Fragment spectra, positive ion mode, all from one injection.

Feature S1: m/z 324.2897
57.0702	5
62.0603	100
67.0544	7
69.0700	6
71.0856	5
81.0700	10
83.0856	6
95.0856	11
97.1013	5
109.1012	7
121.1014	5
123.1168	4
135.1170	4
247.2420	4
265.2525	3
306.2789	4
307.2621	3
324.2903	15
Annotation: Ion formula C20H38NO2+; adduct and structure open. Class: Organonitrogen compounds. (p = 1.00). Retention time: 625 s.
Peak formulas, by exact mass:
m/z 324.2903 C20H38NO2+ (precursor)
m/z 306.2789 C20H36NO+
m/z 247.2420 C18H31+
m/z 121.1014 C9H13+
m/z 109.1012 C8H13+
m/z 97.1013 C7H13+
m/z 95.0856 C7H11+
m/z 83.0856 C6H11+
m/z 81.0700 C6H9+
m/z 71.0856 C5H11+
m/z 69.0700 C5H9+
m/z 67.0544 C5H7+
m/z 62.0603 C2H8NO+
m/z 57.0702 C4H9+

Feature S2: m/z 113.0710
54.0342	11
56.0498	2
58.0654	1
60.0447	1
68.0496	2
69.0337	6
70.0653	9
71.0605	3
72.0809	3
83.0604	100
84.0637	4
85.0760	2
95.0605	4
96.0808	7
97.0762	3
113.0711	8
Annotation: Ion formula C5H9N2O+; adduct and structure open. (p = 1.00). Retention time: 627 s.
Peak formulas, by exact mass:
m/z 113.0711 C5H9N2O+ (precursor)
m/z 95.0605 C5H7N2+
m/z 83.0604 C4H7N2+
m/z 70.0653 C4H8N+
m/z 69.0337 C4H5O+
m/z 54.0342 C3H4N+

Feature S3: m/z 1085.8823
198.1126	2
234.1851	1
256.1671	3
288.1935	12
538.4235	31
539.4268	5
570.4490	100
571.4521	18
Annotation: No confident match or formula. Retention time: 626 s.

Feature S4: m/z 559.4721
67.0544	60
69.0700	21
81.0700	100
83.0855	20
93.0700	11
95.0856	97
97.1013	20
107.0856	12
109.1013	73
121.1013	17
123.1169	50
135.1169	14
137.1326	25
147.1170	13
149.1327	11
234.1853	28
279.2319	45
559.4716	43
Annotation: Best ion formula, uncertain: C36H63O4+. (p = 0.82). Retention time: 623 s.
Peak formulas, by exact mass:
m/z 559.4716 C36H63O4+ (precursor)
m/z 279.2319 C18H31O2+
m/z 149.1327 C11H17+
m/z 147.1170 C11H15+
m/z 137.1326 C10H17+
m/z 135.1169 C10H15+
m/z 123.1169 C9H15+
m/z 121.1013 C9H13+
m/z 109.1013 C8H13+
m/z 107.0856 C8H11+
m/z 97.1013 C7H13+
m/z 95.0856 C7H11+
m/z 93.0700 C7H9+
m/z 83.0855 C6H11+
m/z 81.0700 C6H9+
m/z 69.0700 C5H9+
m/z 67.0544 C5H7+

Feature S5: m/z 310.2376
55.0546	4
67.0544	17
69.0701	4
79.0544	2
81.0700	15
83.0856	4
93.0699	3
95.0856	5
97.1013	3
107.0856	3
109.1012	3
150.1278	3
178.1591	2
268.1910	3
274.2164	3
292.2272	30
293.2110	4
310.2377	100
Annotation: Ion formula C18H32NO3+; adduct and structure open. (p = 1.00). Retention time: 627 s.
Peak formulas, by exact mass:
m/z 310.2377 C18H32NO3+ (precursor)
m/z 293.2110 C18H29O3+
m/z 292.2272 C18H30NO2+
m/z 274.2164 C18H28NO+
m/z 268.1910 C15H26NO3+
m/z 178.1591 C12H20N+
m/z 150.1278 C10H16N+
m/z 109.1012 C8H13+
m/z 107.0856 C8H11+
m/z 97.1013 C7H13+
m/z 95.0856 C7H11+
m/z 93.0699 C7H9+
m/z 83.0856 C6H11+
m/z 81.0700 C6H9+
m/z 79.0544 C6H7+
m/z 69.0701 C5H9+
m/z 67.0544 C5H7+
m/z 55.0546 C4H7+

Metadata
Source given for the study: Alternaria
Acquired on: Q Exactive
Preparation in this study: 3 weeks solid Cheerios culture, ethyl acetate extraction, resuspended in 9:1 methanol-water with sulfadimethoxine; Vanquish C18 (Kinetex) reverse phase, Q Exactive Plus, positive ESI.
Time: 3 weeks
Extract: ethyl acetate
Method: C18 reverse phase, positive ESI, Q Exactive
Material: fungal culture extract
Title: Chemical and Genetic Fungal Diversity
